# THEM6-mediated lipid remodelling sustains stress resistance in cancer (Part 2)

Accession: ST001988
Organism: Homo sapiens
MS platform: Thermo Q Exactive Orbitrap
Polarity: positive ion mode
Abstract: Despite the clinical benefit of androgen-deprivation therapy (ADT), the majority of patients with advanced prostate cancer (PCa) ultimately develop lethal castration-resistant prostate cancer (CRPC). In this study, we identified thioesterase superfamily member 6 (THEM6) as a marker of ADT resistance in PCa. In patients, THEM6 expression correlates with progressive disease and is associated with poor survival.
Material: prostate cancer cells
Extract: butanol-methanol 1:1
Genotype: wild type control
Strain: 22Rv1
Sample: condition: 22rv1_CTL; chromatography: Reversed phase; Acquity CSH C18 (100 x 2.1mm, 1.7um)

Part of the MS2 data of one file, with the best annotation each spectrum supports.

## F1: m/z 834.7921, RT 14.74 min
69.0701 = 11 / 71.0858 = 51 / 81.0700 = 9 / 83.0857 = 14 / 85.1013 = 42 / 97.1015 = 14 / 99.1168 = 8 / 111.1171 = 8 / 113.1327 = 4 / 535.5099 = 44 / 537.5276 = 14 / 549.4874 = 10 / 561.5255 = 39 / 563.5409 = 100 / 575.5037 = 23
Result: Ion C53H104NO5+, likely [M+NH4]+ of C53H100O5; structure open.

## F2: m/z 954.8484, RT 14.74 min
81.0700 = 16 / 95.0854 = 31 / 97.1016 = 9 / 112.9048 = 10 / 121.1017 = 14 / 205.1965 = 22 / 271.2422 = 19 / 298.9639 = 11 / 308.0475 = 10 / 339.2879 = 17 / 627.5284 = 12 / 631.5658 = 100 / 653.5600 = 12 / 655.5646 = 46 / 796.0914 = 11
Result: Ion C61H112NO6+, likely [M+NH4]+ of C61H108O6; structure open.

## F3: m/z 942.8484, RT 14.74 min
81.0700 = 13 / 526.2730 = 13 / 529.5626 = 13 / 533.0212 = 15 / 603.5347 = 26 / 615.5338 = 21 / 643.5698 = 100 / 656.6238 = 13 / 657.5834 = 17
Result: Main product ions: 657.5834 C43H77O4+, 615.5338 C40H71O4+, 603.5347 C39H71O4+, 81.0700 C6H9+. [M+NH4]+ of TG 57:4, C60H108O6 (rule-based lipid annotation).

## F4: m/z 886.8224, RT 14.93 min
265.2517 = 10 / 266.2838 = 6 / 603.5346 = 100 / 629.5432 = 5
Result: Peaks explained: 603.5346 C39H71O4+, 266.2838 C18H36N+, 265.2517 C18H33O+. Tentative composition C57H108NO5+.

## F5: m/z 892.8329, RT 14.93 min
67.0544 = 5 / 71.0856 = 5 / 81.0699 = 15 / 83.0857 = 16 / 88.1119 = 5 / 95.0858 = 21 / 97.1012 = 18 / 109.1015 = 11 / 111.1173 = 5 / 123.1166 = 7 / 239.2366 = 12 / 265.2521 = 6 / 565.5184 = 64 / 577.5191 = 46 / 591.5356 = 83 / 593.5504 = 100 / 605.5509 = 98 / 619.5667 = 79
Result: Fragments: 605.5509 C39H73O4+, 593.5504 C38H73O4+. Level 3: TG 53:1 | C56H106O6 | [M+NH4]+.

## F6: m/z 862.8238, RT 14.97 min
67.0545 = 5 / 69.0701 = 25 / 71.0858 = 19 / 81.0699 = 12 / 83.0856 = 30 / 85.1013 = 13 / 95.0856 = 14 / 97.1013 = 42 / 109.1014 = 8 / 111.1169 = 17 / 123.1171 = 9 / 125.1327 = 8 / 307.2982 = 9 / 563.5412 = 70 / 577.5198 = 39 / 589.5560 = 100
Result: Main product ions: 589.5560 C39H73O3+, 563.5412 C37H71O3+, 97.1013 C7H13+. Ion C55H108NO5+, likely [M+NH4]+ of C55H104O5; structure open. Class: Glycerolipids.

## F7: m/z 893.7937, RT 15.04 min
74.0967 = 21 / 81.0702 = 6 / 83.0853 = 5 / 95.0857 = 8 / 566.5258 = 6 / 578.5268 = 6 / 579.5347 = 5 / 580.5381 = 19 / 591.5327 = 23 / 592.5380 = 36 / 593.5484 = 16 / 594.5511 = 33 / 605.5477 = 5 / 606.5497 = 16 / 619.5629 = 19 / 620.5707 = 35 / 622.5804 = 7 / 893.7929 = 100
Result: Tentative composition C57H106NaO5+.

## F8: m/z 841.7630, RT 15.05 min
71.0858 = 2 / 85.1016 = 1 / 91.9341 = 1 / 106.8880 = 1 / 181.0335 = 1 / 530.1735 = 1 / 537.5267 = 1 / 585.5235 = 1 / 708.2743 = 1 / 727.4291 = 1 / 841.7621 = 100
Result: Tentative composition C53H102NaO5+.

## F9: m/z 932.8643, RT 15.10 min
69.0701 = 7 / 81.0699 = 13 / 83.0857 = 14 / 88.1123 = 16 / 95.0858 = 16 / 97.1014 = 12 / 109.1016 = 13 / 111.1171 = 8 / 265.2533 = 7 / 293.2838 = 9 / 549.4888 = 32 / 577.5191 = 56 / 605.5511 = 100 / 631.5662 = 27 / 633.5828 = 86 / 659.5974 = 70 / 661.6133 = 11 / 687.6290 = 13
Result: Peaks explained: 659.5974 C43H79O4+, 633.5828 C41H77O4+, 605.5511 C39H73O4+. Composition C59H114NO6+; not identified further. Class: Glycerolipids.

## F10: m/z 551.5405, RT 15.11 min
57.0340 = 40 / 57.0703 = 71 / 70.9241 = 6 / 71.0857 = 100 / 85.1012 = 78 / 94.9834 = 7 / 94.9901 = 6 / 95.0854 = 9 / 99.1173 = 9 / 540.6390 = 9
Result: Fragment formulas: 85.1012 C6H13+, 71.0857 C5H11+, 57.0703 C4H9+, 57.0340 C3H5O+. Ion C36H71O3+; neutral C36H70O3, RDBE 2; structure open.

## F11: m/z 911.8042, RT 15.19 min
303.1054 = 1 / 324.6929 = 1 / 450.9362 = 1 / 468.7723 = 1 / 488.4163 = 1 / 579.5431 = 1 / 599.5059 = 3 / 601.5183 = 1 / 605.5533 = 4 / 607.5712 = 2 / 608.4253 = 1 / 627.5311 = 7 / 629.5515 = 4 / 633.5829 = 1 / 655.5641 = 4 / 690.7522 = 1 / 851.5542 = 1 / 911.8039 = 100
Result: Tentative composition C57H108NaO6+.

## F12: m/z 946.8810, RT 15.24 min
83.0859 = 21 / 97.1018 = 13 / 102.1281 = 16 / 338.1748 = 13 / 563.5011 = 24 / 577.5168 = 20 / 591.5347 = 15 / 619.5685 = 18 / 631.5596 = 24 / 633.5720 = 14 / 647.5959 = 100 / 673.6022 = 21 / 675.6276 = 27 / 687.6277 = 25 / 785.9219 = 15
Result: Composition C60H116NO6+; not identified further.

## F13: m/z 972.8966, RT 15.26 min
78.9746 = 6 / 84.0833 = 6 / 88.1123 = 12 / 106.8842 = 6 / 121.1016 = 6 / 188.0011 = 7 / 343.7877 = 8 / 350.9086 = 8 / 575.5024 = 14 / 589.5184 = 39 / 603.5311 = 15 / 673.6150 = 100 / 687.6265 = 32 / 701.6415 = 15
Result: Peaks explained: 687.6265 C45H83O4+, 673.6150 C44H81O4+, 589.5184 C38H69O4+, 575.5024 C37H67O4+. Composition C62H118NO6+; not identified further.

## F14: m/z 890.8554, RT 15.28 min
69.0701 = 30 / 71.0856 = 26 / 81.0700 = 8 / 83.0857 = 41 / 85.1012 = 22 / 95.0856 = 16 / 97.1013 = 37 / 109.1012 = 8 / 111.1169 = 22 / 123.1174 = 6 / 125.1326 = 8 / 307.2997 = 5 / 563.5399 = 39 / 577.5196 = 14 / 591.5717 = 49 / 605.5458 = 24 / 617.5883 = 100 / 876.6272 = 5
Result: Fragments: 617.5883 C41H77O3+, 591.5717 C39H75O3+, 83.0857 C6H11+. Tentative composition C57H112NO5+.

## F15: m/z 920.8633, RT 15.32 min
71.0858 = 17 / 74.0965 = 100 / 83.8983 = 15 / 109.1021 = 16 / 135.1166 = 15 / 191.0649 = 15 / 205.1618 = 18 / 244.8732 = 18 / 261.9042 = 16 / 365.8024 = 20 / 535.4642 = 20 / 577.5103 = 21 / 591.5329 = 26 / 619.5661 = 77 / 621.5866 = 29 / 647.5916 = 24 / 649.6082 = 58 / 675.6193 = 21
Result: Peaks explained: 619.5661 C40H75O4+, 591.5329 C38H71O4+, 109.1021 C8H13+, 71.0858 C5H11+. Composition C58H114NO6+; not identified further.

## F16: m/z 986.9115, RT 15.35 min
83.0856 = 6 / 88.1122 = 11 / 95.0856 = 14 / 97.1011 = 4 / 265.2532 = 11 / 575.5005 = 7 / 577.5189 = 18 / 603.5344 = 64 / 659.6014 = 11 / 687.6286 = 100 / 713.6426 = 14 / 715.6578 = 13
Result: Main product ions: 687.6286 C45H83O4+, 603.5344 C39H71O4+, 577.5189 C37H69O4+. Composition C63H120NO6+; not identified further.

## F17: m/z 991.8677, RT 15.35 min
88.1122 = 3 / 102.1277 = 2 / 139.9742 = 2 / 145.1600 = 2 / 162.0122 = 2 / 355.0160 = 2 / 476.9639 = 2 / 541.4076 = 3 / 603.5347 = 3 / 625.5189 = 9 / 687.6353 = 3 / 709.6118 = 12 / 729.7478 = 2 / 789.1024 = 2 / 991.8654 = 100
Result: Tentative composition C63H116NaO6+.

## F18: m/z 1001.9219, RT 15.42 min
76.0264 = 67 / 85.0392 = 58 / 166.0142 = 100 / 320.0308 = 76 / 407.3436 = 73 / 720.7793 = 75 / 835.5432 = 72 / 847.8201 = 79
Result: Composition C63H121N2O6+; not identified further. Another ion of the same compound would help confirm this.

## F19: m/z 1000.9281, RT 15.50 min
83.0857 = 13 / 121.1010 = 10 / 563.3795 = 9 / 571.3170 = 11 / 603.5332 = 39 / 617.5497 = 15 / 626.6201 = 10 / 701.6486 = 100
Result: triacylglycerol; TG 61:3; C64H118O6; [M+NH4]+.

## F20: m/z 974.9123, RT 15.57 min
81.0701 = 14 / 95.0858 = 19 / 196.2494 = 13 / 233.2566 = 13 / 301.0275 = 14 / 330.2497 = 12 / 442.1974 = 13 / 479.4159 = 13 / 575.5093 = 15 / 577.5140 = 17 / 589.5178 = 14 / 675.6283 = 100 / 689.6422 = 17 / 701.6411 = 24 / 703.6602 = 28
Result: Peaks explained: 703.6602 C46H87O4+, 675.6283 C44H83O4+. Level 3: TG 59:2 | C62H116O6 | [M+NH4]+.

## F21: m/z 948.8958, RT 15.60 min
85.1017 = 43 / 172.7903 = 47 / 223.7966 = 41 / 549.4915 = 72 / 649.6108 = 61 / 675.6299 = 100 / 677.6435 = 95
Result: Fragments: 677.6435 C44H85O4+, 675.6299 C44H83O4+. Lipid: TG 57:1 (C60H114O6, [M+NH4]+).

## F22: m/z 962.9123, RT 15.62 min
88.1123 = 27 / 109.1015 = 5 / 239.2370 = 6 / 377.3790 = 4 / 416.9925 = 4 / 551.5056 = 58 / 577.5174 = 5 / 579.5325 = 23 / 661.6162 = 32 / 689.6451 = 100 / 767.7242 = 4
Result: Composition C61H120NO6+; not identified further.

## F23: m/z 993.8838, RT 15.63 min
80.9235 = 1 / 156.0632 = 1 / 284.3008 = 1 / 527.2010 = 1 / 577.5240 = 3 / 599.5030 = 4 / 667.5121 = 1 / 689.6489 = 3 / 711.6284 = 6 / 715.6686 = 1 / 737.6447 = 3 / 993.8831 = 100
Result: Tentative composition C63H118NaO6+.

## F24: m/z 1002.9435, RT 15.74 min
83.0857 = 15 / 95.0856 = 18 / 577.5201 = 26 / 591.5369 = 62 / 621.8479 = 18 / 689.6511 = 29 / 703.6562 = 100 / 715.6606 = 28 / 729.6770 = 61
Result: Lipid: TG 61:2 (C64H120O6, [M+NH4]+).

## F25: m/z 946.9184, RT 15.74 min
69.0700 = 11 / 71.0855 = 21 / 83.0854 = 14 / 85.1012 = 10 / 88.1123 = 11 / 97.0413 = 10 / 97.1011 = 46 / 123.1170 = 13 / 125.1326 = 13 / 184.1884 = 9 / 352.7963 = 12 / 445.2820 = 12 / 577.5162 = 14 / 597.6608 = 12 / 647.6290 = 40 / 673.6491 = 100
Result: Fragment formulas: 673.6491 C45H85O3+, 125.1326 C9H17+, 123.1170 C9H15+, 97.1011 C7H13+, 83.0854 C6H11+, 71.0855 C5H11+. Tentative composition C61H120NO5+.

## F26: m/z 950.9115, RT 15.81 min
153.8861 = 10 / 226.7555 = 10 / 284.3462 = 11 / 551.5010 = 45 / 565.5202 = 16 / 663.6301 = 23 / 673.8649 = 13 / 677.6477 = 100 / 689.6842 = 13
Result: Main product ions: 677.6477 C44H85O4+, 663.6301 C43H83O4+. triacylglycerol; TG 57:0; C60H116O6; [M+NH4]+. Sum composition; the individual chains are not resolved.

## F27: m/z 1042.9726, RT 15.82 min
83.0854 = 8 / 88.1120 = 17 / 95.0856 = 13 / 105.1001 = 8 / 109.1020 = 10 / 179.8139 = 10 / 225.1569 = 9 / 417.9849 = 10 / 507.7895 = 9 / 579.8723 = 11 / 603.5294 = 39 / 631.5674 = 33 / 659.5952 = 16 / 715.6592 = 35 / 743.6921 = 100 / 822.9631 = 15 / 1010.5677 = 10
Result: Fragment formulas: 743.6921 C49H91O4+, 715.6592 C47H87O4+. Ion C67H128NO6+, likely [M+NH4]+ of C67H124O6; structure open.

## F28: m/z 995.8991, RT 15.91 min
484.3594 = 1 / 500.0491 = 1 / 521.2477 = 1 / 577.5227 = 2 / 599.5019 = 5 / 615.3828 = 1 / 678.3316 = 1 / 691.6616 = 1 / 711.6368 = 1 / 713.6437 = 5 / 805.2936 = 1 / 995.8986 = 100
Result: Tentative composition C63H120NaO6+.

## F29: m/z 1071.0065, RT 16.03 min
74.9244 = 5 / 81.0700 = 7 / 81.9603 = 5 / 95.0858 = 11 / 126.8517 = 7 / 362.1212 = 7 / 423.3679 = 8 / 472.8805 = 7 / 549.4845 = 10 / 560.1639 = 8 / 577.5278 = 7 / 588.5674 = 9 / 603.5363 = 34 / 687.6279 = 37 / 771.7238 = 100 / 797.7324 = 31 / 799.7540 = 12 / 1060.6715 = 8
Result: Peaks explained: 799.7540 C53H99O4+, 771.7238 C51H95O4+, 687.6279 C45H83O4+, 603.5363 C39H71O4+, 95.0858 C7H11+, 81.0700 C6H9+. Tentative composition C69H132NO6+.
